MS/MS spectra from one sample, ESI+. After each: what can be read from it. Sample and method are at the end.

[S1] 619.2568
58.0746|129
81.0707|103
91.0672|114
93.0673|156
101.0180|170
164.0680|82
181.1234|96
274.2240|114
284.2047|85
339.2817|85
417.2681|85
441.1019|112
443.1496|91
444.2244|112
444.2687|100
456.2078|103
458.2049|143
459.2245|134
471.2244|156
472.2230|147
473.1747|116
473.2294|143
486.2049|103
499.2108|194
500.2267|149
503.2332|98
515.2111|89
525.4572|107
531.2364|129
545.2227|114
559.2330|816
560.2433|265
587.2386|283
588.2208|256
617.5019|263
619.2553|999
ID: Not annotated. Retention time: 24.5 min.

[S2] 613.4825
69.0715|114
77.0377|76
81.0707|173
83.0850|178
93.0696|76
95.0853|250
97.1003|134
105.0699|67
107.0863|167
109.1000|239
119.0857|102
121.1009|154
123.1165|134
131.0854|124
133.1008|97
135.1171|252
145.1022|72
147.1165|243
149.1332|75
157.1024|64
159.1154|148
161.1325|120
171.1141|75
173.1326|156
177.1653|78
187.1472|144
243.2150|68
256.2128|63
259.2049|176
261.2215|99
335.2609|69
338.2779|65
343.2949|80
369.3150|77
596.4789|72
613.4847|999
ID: C39H64O5, [M+H]+: DG 36:6 or an isomer (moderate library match). Retention time: 24.6 min.

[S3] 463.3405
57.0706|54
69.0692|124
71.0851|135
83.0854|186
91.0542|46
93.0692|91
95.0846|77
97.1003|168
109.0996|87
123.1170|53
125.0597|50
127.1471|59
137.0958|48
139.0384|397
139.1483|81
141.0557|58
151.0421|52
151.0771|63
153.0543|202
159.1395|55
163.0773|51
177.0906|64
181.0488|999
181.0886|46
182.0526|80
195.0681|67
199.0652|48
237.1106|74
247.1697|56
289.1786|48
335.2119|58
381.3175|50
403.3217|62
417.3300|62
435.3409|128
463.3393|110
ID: Ion formula C28H47O5+; adduct and structure open. (p = 0.98). Retention time: 24.6 min.

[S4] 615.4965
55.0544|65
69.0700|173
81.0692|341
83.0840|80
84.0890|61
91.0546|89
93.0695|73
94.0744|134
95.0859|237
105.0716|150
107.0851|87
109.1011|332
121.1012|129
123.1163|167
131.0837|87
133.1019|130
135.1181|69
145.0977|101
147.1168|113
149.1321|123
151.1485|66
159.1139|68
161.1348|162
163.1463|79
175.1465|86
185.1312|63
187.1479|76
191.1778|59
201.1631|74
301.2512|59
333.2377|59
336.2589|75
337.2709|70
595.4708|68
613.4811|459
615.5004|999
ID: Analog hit: DG 36:6 | [M+H]+ | delta +2.0157 | +H2. So [M+H]+ of C39H66O5. The formula is firmer than the structure. Retention time: 24.7 min.

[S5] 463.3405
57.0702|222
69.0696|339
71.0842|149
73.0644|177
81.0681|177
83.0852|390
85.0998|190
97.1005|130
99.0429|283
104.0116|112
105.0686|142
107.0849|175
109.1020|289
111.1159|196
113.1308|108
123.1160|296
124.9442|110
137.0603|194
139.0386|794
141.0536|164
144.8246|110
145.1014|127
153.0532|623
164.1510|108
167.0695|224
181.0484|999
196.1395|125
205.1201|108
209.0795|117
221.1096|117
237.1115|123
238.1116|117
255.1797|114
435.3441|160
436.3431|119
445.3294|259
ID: Ion formula C28H47O5+; adduct and structure open. (p = 0.98). Retention time: 24.6 min.

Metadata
Organism: Nepenthes x ventrata
Instrument: Bruker Daltonics maXis series
Study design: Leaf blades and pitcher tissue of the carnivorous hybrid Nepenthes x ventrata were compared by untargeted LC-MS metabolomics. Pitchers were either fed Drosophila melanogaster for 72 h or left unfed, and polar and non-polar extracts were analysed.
Material: leaf blade
Time: 72 h
Extract: polar (methanol buffer)
Method: concentrated injection, positive mode
Treatment: fed Drosophila melanogaster
Study: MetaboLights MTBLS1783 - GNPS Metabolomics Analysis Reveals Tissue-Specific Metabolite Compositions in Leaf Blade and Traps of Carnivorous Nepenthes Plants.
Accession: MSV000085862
